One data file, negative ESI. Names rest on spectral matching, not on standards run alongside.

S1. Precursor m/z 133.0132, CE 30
strong (>30%): 115.003 [C4H3O4- (H2O lost)] 71.013 [C3H3O2- (CH2O3 lost)]
medium (5-30%): 133.014 [C4H5O5- (precursor)] 62.029
What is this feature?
The ion is C4H5O5-. Eluted at 11.3 min.

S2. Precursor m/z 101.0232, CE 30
strong (>30%): 101.023 [C4H5O3- (precursor)] 73.028 [C3H5O2- (CO lost)] 59.012 [C2H3O2- (C2H2O lost)]
medium (5-30%): 71.012 [C3H3O2- (CH2O lost)]
What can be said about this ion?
The ion is C4H5O3-. Eluted at 11.1 min.

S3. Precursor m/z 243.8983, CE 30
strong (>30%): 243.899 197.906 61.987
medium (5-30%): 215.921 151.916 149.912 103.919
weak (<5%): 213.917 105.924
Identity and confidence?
No confident match or formula. Eluted at 11.5 min.

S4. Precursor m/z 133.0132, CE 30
strong (>30%): 115.003 [C4H3O4- (H2O lost)] 71.013 [C3H3O2- (CH2O3 lost)]
medium (5-30%): 133.013 [C4H5O5- (precursor)] 106.975
What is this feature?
The ion is C4H5O5-. Eluted at 11.6 min.

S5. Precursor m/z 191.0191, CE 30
strong (>30%): 111.008 [C5H3O3- (CH4O4 lost)] 87.008 [C3H3O3-]
medium (5-30%): 191.019 [C6H7O7- (precursor)] 129.018 [C5H5O4- (CH2O3 lost)] 102.948 85.028 [C4H5O2-]
weak (<5%): 146.938 57.033 [C3H5O-]
What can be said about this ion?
Level 2: Citric acid | C6H8O7 | [M-H]- | OC(CC(=O)O)(CC(=O)O)C(=O)O. Compound class: Organic acids and derivatives / Carboxylic acids and derivatives. Eluted at 11.4 min.

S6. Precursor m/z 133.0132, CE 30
strong (>30%): 115.002 [C4H3O4- (H2O lost)] 71.012 [C3H3O2- (CH2O3 lost)]
medium (5-30%): 133.013 [C4H5O5- (precursor)] 72.992 [C2HO3- (C2H4O2 lost)]
What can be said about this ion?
The ion is C4H5O5-. Eluted at 11.5 min.

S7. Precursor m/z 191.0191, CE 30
strong (>30%): 111.008 [C5H3O3- (CH4O4 lost)] 87.008 [C3H3O3-]
medium (5-30%): 191.019 [C6H7O7- (precursor)] 129.018 [C5H5O4- (CH2O3 lost)] 102.948 85.028 [C4H5O2-]
weak (<5%): 146.938 57.033 [C3H5O-]
What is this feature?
Level 2: Citric acid | C6H8O7 | [M-H]- | O=C(O)CC(O)(CC(=O)O)C(=O)O Regioisomers cannot be ruled out by MS2. Class: Organic acids and derivatives > Carboxylic acids and derivatives. Eluted at 11.2 min.

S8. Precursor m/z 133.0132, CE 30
strong (>30%): 115.003 [C4H3O4- (H2O lost)] 71.013 [C3H3O2- (CH2O3 lost)]
medium (5-30%): 133.013 [C4H5O5- (precursor)] 72.992 [C2HO3- (C2H4O2 lost)]
What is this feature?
The ion is C4H5O5-. Likely class: Hydroxy acids and derivatives. Eluted at 11.2 min.

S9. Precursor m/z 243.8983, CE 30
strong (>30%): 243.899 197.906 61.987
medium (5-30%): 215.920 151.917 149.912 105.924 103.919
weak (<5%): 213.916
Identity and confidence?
Unknown. Eluted at 11.4 min.

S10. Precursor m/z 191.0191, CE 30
strong (>30%): 111.008 [C5H3O3- (CH4O4 lost)] 87.008 [C3H3O3-]
medium (5-30%): 191.019 [C6H7O7- (precursor)] 146.938 129.018 [C5H5O4- (CH2O3 lost)] 102.948 85.028 [C4H5O2-]
weak (<5%): 57.033 [C3H5O-]
Identity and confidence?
Level 2: Citric acid | C6H8O7 | [M-H]- | O=C(O)CC(O)(CC(=O)O)C(=O)O. Class: Carboxylic acids and derivatives. Eluted at 11.6 min.

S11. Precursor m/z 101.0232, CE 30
strong (>30%): 101.023 [C4H5O3- (precursor)] 73.028 [C3H5O2- (CO lost)] 59.013 [C2H3O2- (C2H2O lost)]
medium (5-30%): 71.012 [C3H3O2- (CH2O lost)] 63.023
Annotation?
The ion is C4H5O3-. Eluted at 11.6 min.

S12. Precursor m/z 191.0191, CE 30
strong (>30%): 111.008 [C5H3O3- (CH4O4 lost)] 87.008 [C3H3O3-]
medium (5-30%): 191.019 [C6H7O7- (precursor)] 146.937 129.018 [C5H5O4- (CH2O3 lost)] 102.948 85.028 [C4H5O2-]
weak (<5%): 57.033 [C3H5O-]
What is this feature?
Citric acid, C6H8O7, [M-H]-, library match (level 2). SMILES O=C(O)CC(O)(CC(=O)O)C(=O)O No standard was run, so an isomer is possible. Class: Organic acids and derivatives / Carboxylic acids and derivatives. Eluted at 11.6 min.

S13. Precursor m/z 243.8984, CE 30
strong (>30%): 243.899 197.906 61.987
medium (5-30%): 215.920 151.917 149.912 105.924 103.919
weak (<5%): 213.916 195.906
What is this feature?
No confident match or formula. Eluted at 11.6 min.

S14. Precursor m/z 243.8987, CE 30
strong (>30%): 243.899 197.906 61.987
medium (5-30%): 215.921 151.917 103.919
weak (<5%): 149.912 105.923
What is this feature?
Unknown. Eluted at 11.2 min.

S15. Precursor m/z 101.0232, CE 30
strong (>30%): 101.023 [C4H5O3- (precursor)] 73.028 [C3H5O2- (CO lost)] 59.012 [C2H3O2- (C2H2O lost)]
medium (5-30%): 97.022
Which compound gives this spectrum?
The ion is C4H5O3-. Eluted at 11.4 min.

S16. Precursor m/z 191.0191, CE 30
strong (>30%): 111.008 [C5H3O3- (CH4O4 lost)] 87.008 [C3H3O3-]
medium (5-30%): 191.019 [C6H7O7- (precursor)] 129.018 [C5H5O4- (CH2O3 lost)] 102.948 85.028 [C4H5O2-]
weak (<5%): 146.938 57.033 [C3H5O-]
Identity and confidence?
[M-H]-, C6H8O7, O=C(O)CC(O)(CC(=O)O)C(=O)O, Citric acid [level 2]. (Organic acids and derivatives / Carboxylic acids and derivatives). Eluted at 11.3 min.

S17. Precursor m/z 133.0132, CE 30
strong (>30%): 115.003 [C4H3O4- (H2O lost)] 71.013 [C3H3O2- (CH2O3 lost)]
medium (5-30%): 133.013 [C4H5O5- (precursor)] 86.901 67.100
What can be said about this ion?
The ion is C4H5O5-. Eluted at 11.5 min.

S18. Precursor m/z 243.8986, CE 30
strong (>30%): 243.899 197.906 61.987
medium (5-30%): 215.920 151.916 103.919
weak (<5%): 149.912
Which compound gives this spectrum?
Unknown. Eluted at 11.1 min.

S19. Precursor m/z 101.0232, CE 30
strong (>30%): 101.023 [C4H5O3- (precursor)] 73.028 [C3H5O2- (CO lost)] 59.013 [C2H3O2- (C2H2O lost)]
medium (5-30%): 98.881 71.012 [C3H3O2- (CH2O lost)]
What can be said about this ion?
The ion is C4H5O3-. Eluted at 11.3 min.

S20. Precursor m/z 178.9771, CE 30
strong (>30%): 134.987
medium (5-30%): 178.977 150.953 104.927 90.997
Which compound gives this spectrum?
Not annotated. Eluted at 11.6 min.

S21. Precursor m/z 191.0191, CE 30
strong (>30%): 111.008 [C5H3O3- (CH4O4 lost)] 87.008 [C3H3O3-]
medium (5-30%): 191.019 [C6H7O7- (precursor)] 146.938 129.018 [C5H5O4- (CH2O3 lost)] 102.948 85.028 [C4H5O2-]
weak (<5%): 57.033 [C3H5O-]
What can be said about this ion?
Putatively Citric acid (C6H8O7, [M-H]-): O=C(O)CC(O)(CC(=O)O)C(=O)O. Compound class: Carboxylic acids and derivatives. Eluted at 11.5 min.

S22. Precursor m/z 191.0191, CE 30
strong (>30%): 111.008 [C5H3O3- (CH4O4 lost)] 87.008 [C3H3O3-]
medium (5-30%): 191.019 [C6H7O7- (precursor)] 146.938 129.018 [C5H5O4- (CH2O3 lost)] 102.948 85.028 [C4H5O2-]
weak (<5%): 57.033 [C3H5O-]
Which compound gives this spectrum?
[M-H]- of Citric acid (C6H8O7); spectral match. O=C(O)CC(O)(CC(=O)O)C(=O)O. (Organic acids and derivatives / Carboxylic acids and derivatives). Eluted at 11.3 min.

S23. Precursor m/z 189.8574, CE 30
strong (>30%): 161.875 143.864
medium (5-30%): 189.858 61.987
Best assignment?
Unknown. Eluted at 11.5 min.

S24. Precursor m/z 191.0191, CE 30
strong (>30%): 111.008 [C5H3O3- (CH4O4 lost)] 87.008 [C3H3O3-]
medium (5-30%): 191.019 [C6H7O7- (precursor)] 129.018 [C5H5O4- (CH2O3 lost)] 102.948 85.028 [C4H5O2-]
weak (<5%): 146.938 57.033 [C3H5O-]
Which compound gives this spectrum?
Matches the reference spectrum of Citric acid. Formula C6H8O7, ion [M-H]-, structure O=C(O)CC(O)(CC(=O)O)C(=O)O. (Carboxylic acids and derivatives). Eluted at 11.2 min.

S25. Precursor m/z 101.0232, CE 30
strong (>30%): 101.023 [C4H5O3- (precursor)] 73.028 [C3H5O2- (CO lost)] 59.013 [C2H3O2- (C2H2O lost)]
medium (5-30%): 84.070 71.013 [C3H3O2- (CH2O lost)]
Best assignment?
The ion is C4H5O3-. Eluted at 11.2 min.

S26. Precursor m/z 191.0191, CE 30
strong (>30%): 111.008 [C5H3O3- (CH4O4 lost)] 87.008 [C3H3O3-]
medium (5-30%): 191.019 [C6H7O7- (precursor)] 129.018 [C5H5O4- (CH2O3 lost)] 102.948 85.028 [C4H5O2-]
weak (<5%): 146.938 57.033 [C3H5O-]
Best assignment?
[M-H]- of Citric acid (C6H8O7); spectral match. O=C(O)CC(O)(CC(=O)O)C(=O)O Regioisomers cannot be ruled out by MS2. (Organic acids and derivatives > Carboxylic acids and derivatives). Eluted at 11.1 min.

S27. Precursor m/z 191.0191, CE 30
strong (>30%): 111.008 [C5H3O3- (CH4O4 lost)] 87.008 [C3H3O3-]
medium (5-30%): 191.019 [C6H7O7- (precursor)] 129.018 [C5H5O4- (CH2O3 lost)] 102.948 85.028 [C4H5O2-]
weak (<5%): 146.938 57.033 [C3H5O-]
Best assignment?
Neutral formula C6H8O7 ([M-H]-); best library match Citric acid, SMILES O=C(O)CC(O)(CC(=O)O)C(=O)O. No standard was run, so an isomer is possible. (Organic acids and derivatives > Carboxylic acids and derivatives). Eluted at 11.4 min.

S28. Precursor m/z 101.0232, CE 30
strong (>30%): 73.028 [C3H5O2- (CO lost)] 59.013 [C2H3O2- (C2H2O lost)]
medium (5-30%): 101.023 [C4H5O3- (precursor)] 75.966
Annotation?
The ion is C4H5O3-. Eluted at 11.3 min.

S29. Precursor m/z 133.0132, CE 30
strong (>30%): 115.002 [C4H3O4- (H2O lost)] 71.012 [C3H3O2- (CH2O3 lost)]
medium (5-30%): 133.013 [C4H5O5- (precursor)] 124.966 83.078
Annotation?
The ion is C4H5O5-. Eluted at 11.2 min.

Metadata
Sample origin: Arabidopsis thaliana
Instrument: Thermo Q Exactive HF hybrid Orbitrap
Sample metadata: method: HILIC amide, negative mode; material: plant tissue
Study: Arabidopsis Nit1 knockout metabolomics
